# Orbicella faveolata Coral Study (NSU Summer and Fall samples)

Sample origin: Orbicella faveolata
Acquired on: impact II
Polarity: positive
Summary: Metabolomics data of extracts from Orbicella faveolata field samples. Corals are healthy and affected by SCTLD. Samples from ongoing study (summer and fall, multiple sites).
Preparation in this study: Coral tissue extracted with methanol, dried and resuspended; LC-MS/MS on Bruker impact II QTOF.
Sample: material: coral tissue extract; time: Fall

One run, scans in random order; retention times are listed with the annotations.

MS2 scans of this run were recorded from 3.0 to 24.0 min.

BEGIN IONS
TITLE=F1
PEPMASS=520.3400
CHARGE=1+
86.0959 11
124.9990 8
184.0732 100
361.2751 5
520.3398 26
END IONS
C26H51NO7P+; most likely C26H50NO7P as [M+H]+. No structure assigned. Class: Glycerophospholipids. (p = 0.92). RT 12.0 min.
Annotated peaks: 86.0959: C5H12N+; 124.9990: C2H6O4P+; 184.0732: C5H15NO4P+; 361.2751: C23H37O3+; 520.3398: C26H51NO7P+ (precursor)

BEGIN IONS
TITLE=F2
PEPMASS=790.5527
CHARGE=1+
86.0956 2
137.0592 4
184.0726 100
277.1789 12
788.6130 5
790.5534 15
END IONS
C42H81NO10P+; most likely C42H80NO10P as [M+H]+. No structure assigned. Class: Glycerophospholipids. (p = 0.91). RT 18.7 min.
Annotated peaks: 184.0726: C5H15NO4P+; 277.1789: C17H25O3+; 790.5534: C42H81NO10P+ (precursor)

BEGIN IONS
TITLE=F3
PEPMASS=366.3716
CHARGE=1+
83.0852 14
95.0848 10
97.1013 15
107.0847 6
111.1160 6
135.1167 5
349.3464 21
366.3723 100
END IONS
The ion is C24H48NO+. Class: Fatty Acyls. (p = 1.00). RT 20.1 min.
Annotated peaks: 83.0852: C6H11+; 95.0848: C7H11+; 97.1013: C7H13+; 107.0847: C8H11+; 111.1160: C8H15+; 135.1167: C10H15+; 349.3464: C24H45O+ (NH3 lost); 366.3723: C24H48NO+ (precursor)

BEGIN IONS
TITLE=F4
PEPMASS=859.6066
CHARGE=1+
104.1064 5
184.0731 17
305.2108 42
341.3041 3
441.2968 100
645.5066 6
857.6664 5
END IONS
The ion is C52H84NaO8+. (p = 0.93). RT 19.4 min.
Annotated peaks: 184.0731: C9H12O4+•; 305.2108: C19H29O3+

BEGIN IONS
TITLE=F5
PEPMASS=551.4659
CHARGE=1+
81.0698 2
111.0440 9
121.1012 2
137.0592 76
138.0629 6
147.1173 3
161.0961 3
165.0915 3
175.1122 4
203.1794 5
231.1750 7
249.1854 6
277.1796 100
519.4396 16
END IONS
Formula only (level 4): ion C34H63O5+; adduct uncertain. RT 22.1 min.
Annotated peaks: 111.0440: C6H7O2+; 137.0592: C8H9O2+; 203.1794: C15H23+; 231.1750: C16H23O+; 249.1854: C16H25O2+; 277.1796: C17H25O3+; 519.4396: C33H59O4+ (CH4O lost)

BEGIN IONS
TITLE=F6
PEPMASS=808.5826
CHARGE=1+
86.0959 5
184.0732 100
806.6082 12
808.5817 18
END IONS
C46H83NO8P+; most likely C46H82NO8P as [M+H]+. No structure assigned. Class: Glycerophospholipids. (p = 0.92). RT 23.6 min.
Annotated peaks: 86.0959: C5H12N+; 184.0732: C5H15NO4P+; 808.5817: C46H83NO8P+ (precursor)

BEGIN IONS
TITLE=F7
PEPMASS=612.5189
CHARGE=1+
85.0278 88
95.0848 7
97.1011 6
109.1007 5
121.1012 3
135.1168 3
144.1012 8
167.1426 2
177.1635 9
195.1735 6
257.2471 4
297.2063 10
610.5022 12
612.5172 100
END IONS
Formula only (level 4): ion C36H70NO6+; adduct uncertain. RT 20.2 min.
Annotated peaks: 85.0278: C4H5O2+; 95.0848: C7H11+; 97.1011: C7H13+; 109.1007: C8H13+; 177.1635: C13H21+; 195.1735: C13H23O+; 257.2471: C16H33O2+; 297.2063: C17H29O4+; 612.5172: C36H70NO6+ (precursor)

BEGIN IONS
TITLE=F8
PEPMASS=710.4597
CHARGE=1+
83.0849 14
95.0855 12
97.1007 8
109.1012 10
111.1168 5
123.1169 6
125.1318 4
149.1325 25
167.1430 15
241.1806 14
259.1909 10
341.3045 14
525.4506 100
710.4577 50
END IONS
The ion is C35H69NO11P+. (p = 0.94). RT 15.9 min.
Annotated peaks: 83.0849: C6H11+; 95.0855: C7H11+; 97.1007: C7H13+; 109.1012: C8H13+; 111.1168: C8H15+; 123.1169: C9H15+; 125.1318: C9H17+; 149.1325: C11H17+; 167.1430: C11H19O+; 241.1806: C14H25O3+; 259.1909: C14H27O4+; 341.3045: C21H41O3+; 525.4506: C32H61O5+; 710.4577: C35H69NO11P+ (precursor)
